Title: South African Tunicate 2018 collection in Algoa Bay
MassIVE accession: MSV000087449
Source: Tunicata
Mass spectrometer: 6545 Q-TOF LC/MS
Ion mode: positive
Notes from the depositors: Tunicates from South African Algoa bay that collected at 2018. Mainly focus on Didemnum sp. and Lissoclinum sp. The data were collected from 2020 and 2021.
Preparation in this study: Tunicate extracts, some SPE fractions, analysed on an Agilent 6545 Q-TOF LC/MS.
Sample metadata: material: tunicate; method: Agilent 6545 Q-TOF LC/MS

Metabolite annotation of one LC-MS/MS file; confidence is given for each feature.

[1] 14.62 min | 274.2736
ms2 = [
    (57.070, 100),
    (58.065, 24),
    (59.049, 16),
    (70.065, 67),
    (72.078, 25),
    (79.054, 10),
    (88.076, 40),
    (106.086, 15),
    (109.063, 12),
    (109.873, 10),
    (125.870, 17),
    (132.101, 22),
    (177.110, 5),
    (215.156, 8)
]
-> Composition C16H36NO2+; not identified further. Confidence 0.98.
Assigned peaks: 79.054 C6H7+; 59.049 C3H7O+; 57.070 C4H9+

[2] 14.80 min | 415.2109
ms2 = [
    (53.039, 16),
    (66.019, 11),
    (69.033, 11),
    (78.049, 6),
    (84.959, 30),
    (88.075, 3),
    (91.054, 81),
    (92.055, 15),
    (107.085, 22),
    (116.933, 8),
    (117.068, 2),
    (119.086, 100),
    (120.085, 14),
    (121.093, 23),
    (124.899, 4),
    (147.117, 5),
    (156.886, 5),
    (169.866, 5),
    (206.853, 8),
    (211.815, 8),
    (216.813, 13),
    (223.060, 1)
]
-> Composition C24H31O6+; not identified further. Confidence 0.91.
Assigned peaks: 147.117 C11H15+; 119.086 C9H11+; 107.085 C8H11+; 91.054 C7H7+; 69.033 C4H5O+; 53.039 C4H5+
Possible structures (probability): Schizandrin, COc1cc2c(c(OC)c1OC)-c1c(cc(OC)c(OC)c1OC)CC(C)(O)C(C)C2 as [M+H-H2O]+ (17%); CCc1ccc(C2OC3COC(c4ccc(CC)cc4)OC3C(C(O)CO)O2)cc1 as [M+H]+ (6%); other (77%)

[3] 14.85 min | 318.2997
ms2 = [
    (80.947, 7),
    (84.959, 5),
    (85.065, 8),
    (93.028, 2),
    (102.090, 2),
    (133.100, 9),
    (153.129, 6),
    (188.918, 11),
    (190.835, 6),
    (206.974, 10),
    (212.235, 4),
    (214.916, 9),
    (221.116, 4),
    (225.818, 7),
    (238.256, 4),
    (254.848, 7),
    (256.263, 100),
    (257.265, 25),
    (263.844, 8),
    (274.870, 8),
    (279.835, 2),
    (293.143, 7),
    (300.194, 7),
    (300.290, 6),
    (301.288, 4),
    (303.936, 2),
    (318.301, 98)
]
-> Composition C18H40NO3+; not identified further. Likely class: Organonitrogen compounds. Confidence 0.94.
Assigned peaks: 318.301 C18H40NO3+ (precursor); 300.290 C18H38NO2+; 256.263 C16H34NO+; 85.065 C5H9O+
Possible structures (probability): dodecyl-tris(2-hydroxyethyl)azanium, CCCCCCCCCCCC[N+](CCO)(CCO)CCO as [M]+ (6%); 1-[2-hydroxyethyl(2-hydroxyoctyl)amino]octan-2-ol, CCCCCCC(O)CN(CCO)CC(O)CCCCCC as [M+H]+ (5%); other (89%)

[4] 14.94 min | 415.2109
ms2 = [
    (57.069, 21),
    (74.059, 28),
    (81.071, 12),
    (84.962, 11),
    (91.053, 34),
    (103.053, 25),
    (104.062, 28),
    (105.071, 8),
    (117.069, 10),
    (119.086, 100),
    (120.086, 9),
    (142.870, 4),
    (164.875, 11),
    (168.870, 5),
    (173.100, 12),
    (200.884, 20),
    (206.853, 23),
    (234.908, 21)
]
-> Composition C24H31O6+; not identified further. Confidence 0.93.
Assigned peaks: 119.086 C9H11+; 117.069 C9H9+; 105.071 C8H9+; 104.062 C8H8+•; 103.053 C8H7+; 91.053 C7H7+; 57.069 C4H9+
Possible structures (probability): Schizandrin, COc1cc2c(c(OC)c1OC)-c1c(cc(OC)c(OC)c1OC)CC(C)(O)C(C)C2 as [M+H-H2O]+ (18%); CCc1ccc(C2OC3COC(c4ccc(CC)cc4)OC3C(C(O)CO)O2)cc1 as [M+H]+ (7%); other (75%)

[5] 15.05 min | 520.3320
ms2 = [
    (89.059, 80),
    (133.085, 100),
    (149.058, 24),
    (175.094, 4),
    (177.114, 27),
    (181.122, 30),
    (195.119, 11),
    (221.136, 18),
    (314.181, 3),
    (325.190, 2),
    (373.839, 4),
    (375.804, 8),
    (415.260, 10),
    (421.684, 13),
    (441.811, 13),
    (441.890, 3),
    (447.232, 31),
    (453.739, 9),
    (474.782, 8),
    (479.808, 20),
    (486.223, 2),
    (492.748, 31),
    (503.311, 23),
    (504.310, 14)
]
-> Composition C22H50NO12+; not identified further. Confidence 0.93.
Assigned peaks: 181.122 C11H17O2+; 177.114 C11H15NO+•; 133.085 C6H13O3+; 89.059 C4H9O2+

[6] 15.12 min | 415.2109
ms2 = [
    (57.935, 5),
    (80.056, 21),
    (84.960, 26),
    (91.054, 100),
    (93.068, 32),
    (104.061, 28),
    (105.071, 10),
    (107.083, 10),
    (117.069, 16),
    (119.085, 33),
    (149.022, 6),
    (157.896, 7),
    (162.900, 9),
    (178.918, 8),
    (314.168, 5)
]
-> Composition C24H31O6+; not identified further. Confidence 0.91.
Assigned peaks: 119.085 C9H11+; 104.061 C8H8+•; 91.054 C7H7+
Possible structures for C24H32O7 [M+H-H2O]+ (probability): Schizandrin, COc1cc2c(c(OC)c1OC)-c1c(cc(OC)c(OC)c1OC)CC(C)(O)C(C)C2 (30%); other (70%)

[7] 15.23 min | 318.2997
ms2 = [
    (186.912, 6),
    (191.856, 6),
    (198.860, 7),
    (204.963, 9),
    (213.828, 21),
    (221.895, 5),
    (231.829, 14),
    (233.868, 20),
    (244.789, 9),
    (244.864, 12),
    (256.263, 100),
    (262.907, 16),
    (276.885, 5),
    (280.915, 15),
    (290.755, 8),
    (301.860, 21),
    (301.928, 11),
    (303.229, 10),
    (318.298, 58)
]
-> No confident match or formula.

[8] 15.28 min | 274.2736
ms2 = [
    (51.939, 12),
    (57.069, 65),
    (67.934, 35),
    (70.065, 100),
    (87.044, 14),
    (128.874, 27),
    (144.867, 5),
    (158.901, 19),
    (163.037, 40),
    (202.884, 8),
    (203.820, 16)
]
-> Composition C16H36NO2+; not identified further. Likely class: Fatty Acyls. Confidence 0.97.
Assigned peaks: 87.044 C4H7O2+; 57.069 C4H9+
